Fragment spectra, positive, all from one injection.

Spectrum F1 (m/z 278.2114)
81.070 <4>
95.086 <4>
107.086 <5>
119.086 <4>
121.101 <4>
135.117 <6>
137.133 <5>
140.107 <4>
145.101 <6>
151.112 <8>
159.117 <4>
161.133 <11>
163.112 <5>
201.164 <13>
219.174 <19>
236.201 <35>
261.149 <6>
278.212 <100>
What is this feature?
Ion C17H28NO2+, likely [M+H]+ of C17H27NO2; structure open. tR 474 s.
Peak assignments: 278.212 precursor; 236.201 C15H26NO+ (loss of C2H2O); 219.174 C15H23O+ (loss of C2H5NO); 201.164 C15H21+ (loss of C2H7NO2); 163.112 C11H15O+; 161.133 C12H17+; 159.117 C12H15+; 151.112 C10H15O+; 140.107 C8H14NO+; 137.133 C10H17+; 135.117 C10H15+; 119.086 C9H11+; 107.086 C8H11+; 95.086 C7H11+; 81.070 C6H9+

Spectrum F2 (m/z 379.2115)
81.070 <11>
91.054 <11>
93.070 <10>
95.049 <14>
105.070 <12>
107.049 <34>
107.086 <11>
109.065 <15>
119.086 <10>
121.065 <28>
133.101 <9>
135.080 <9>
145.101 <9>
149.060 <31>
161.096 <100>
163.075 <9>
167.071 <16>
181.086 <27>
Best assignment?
The ion is C21H31O6+. tR 475 s.
Peak assignments: 181.086 C10H13O3+; 167.071 C9H11O3+; 163.075 C10H11O2+; 161.096 C11H13O+; 149.060 C9H9O2+; 121.065 C8H9O+; 119.086 C9H11+; 109.065 C7H9O+; 107.086 C8H11+; 107.049 C7H7O+; 105.070 C8H9+; 95.049 C6H7O+; 93.070 C7H9+; 91.054 C7H7+; 81.070 C6H9+

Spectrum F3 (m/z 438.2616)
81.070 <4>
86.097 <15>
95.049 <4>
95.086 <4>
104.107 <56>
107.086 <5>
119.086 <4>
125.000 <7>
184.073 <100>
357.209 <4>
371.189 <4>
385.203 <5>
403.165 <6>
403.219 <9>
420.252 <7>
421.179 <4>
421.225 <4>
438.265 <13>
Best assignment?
[M+H]+ of LPC 12:1, C20H40NO7P (rule-based lipid annotation). The chain is known only by its carbons and double bonds. tR 476 s.
Peak assignments: 438.265 precursor; 420.252 C20H39NO6P+ (loss of H2O); 184.073 C5H15NO4P+; 125.000 C2H6O4P+; 107.086 C8H11+; 104.107 C5H14NO+; 95.086 C7H11+; 95.049 C6H7O+; 86.097 C5H12N+; 81.070 C6H9+

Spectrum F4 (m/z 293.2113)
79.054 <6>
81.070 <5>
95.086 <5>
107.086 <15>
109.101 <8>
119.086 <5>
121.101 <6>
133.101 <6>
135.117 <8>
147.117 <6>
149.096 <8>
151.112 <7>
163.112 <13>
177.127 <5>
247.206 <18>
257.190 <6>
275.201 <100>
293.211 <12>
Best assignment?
The ion is C18H29O3+. tR 477 s.
Peak assignments: 293.211 precursor; 275.201 C18H27O2+ (loss of H2O); 257.190 C18H25O+ (loss of 2 H2O); 247.206 C17H27O+ (loss of CH2O2); 177.127 C12H17O+; 163.112 C11H15O+; 151.112 C10H15O+; 149.096 C10H13O+; 147.117 C11H15+; 135.117 C10H15+; 119.086 C9H11+; 109.101 C8H13+; 107.086 C8H11+; 95.086 C7H11+; 81.070 C6H9+; 79.054 C6H7+

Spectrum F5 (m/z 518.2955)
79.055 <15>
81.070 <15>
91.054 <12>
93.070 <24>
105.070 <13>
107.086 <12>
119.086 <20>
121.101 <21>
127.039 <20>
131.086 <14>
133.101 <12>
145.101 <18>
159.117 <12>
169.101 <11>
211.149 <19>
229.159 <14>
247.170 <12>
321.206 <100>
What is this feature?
Ion C25H44NO10+, likely [M+NH4]+ of C25H40O10; structure open. tR 480 s.
Peak assignments: 321.206 C19H29O4+; 247.170 C16H23O2+; 229.159 C16H21O+; 211.149 C16H19+; 169.101 C13H13+; 159.117 C12H15+; 127.039 C6H7O3+; 119.086 C9H11+; 107.086 C8H11+; 105.070 C8H9+; 93.070 C7H9+; 91.054 C7H7+; 81.070 C6H9+; 79.055 C6H7+

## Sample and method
Source given for the study: Ocean Environmental Samples
Instrument: Q Exactive
Study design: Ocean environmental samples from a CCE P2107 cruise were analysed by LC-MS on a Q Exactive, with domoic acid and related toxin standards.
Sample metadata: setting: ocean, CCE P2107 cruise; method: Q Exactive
Data set: 220420 CCEP2107JA EnvMetabOrbi
